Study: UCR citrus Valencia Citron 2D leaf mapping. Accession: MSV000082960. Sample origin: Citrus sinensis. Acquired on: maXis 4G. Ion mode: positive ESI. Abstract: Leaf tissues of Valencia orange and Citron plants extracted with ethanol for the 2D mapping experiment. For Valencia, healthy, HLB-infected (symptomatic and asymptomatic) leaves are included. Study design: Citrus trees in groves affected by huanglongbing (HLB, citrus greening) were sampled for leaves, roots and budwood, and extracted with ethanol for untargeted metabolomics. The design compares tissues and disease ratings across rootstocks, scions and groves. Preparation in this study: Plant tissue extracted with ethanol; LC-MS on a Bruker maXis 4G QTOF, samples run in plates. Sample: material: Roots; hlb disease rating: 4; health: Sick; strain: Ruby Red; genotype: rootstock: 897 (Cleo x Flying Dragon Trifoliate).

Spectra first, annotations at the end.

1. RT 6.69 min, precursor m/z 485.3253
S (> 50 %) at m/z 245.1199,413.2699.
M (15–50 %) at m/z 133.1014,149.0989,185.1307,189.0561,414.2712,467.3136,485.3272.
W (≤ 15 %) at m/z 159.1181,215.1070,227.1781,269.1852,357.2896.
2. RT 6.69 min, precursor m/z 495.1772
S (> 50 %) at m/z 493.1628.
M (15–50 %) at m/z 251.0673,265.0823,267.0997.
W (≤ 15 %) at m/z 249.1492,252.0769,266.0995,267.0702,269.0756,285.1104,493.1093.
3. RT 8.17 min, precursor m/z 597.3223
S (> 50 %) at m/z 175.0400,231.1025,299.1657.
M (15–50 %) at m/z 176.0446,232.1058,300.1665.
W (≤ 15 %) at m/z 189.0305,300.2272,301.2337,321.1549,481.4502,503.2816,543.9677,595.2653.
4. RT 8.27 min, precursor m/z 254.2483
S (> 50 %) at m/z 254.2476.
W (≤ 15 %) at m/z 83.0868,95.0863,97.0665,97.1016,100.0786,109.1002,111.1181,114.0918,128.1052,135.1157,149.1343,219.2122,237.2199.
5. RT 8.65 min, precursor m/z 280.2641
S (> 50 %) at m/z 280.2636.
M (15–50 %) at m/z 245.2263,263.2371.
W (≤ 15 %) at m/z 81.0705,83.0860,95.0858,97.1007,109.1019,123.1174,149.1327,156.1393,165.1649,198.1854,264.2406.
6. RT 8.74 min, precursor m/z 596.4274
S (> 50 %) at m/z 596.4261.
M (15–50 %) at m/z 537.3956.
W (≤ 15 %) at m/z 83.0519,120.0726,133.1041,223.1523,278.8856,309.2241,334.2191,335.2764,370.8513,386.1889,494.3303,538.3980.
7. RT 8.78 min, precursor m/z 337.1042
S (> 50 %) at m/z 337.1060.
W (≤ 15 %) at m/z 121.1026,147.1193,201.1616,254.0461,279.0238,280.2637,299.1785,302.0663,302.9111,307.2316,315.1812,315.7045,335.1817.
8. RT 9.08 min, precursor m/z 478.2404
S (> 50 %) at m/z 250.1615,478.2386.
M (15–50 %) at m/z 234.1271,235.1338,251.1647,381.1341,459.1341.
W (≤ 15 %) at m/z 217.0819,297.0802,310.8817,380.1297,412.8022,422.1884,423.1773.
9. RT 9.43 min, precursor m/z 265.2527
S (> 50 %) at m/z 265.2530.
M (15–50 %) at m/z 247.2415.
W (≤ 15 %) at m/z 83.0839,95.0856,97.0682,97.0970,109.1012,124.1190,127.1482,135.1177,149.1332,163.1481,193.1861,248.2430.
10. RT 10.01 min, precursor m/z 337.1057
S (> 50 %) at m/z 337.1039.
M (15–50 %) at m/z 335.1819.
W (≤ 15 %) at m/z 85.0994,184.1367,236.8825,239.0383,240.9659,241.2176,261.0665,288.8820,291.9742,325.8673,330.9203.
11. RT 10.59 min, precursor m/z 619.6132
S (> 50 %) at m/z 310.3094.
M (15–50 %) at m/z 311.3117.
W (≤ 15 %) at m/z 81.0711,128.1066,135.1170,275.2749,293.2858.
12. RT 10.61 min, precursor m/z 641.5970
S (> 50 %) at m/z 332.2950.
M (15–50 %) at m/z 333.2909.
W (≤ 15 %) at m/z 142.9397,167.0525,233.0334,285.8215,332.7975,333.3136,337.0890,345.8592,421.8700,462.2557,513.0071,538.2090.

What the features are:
1 (485.3253): The ion is C30H45O5+.
Annotated peaks: 133.1014 C10H13+; 159.1181 C12H15+; 185.1307 C14H17+; 189.0561 C11H9O3+; 215.1070 C14H15O2+; 227.1781 C17H23+; 413.2699 C26H37O4+ (loss of C4H8O); 467.3136 C30H43O4+ (loss of H2O); 485.3272 C30H45O5+ precursor
2 (495.1772): No annotation.
3 (597.3223): The ion is C38H45O6+.
Annotated peaks: 175.0400 C10H7O3+; 231.1025 C14H15O3+; 299.1657 C19H23O3+; 503.2816 C32H39O5+ (loss of C6H6O)
4 (254.2483): The ion is C16H32NO+.
Annotated peaks: 83.0868 C6H11+ (loss of C10H21NO); 95.0863 C7H11+ (loss of C9H21NO); 97.1016 C7H13+ (loss of C9H19NO); 109.1002 C8H13+ (loss of C8H19NO); 111.1181 C8H15+ (loss of C8H17NO); 114.0918 C6H12NO+ (loss of C10H20); 135.1157 C10H15+ (loss of C6H17NO); 219.2122 C16H27+ (loss of H2O + NH3); 237.2199 C16H29O+ (loss of NH3); 254.2476 C16H32NO+ precursor
5 (280.2641): The ion is C18H34NO+.
Annotated peaks: 81.0705 C6H9+ (loss of C12H25NO); 83.0860 C6H11+ (loss of C12H23NO); 95.0858 C7H11+ (loss of C11H23NO); 97.1007 C7H13+ (loss of C11H21NO); 109.1019 C8H13+ (loss of C10H21NO); 123.1174 C9H15+ (loss of C9H19NO); 149.1327 C11H17+ (loss of C7H17NO); 156.1393 C9H18NO+ (loss of C9H16); 165.1649 C12H21+ (loss of C6H13NO); 198.1854 C12H24NO+ (loss of C6H10); 245.2263 C18H29+ (loss of H2O + NH3); 263.2371 C18H31O+ (loss of NH3); 280.2636 C18H34NO+ precursor
6 (596.4274): No annotation.
7 (337.1042): Unknown.
8 (478.2404): Level 4: C25H28FN7O2 | [M+H]+.
Annotated peaks: 217.0819 C9H9N6O+; 235.1338 C12H16FN4+; 250.1615 C15H21FNO+; 297.0802 C15H10FN4O2+ (loss of C10H19N3); 380.1297 C18H15FN7O2+ (loss of C7H14); 478.2386 C25H29FN7O2+ precursor
9 (265.2527): The ion is C18H33O+.
Annotated peaks: 95.0856 C7H11+ (loss of C11H22O); 109.1012 C8H13+ (loss of C10H20O); 127.1482 C9H19+ (loss of C9H14O); 135.1177 C10H15+ (loss of C8H18O); 149.1332 C11H17+ (loss of C7H16O); 163.1481 C12H19+ (loss of C6H14O); 247.2415 C18H31+ (loss of H2O); 265.2530 C18H33O+ precursor
10 (337.1057): Unknown.
11 (619.6132): The ion is C40H79N2O2+.
Annotated peaks: 135.1170 C10H15+; 293.2858 C20H37O+; 310.3094 C20H40NO+
12 (641.5970): The ion is C40H78N2NaO2+. Another ion of the same compound would help confirm this.
Annotated peaks: 333.2909 C21H37N2O+
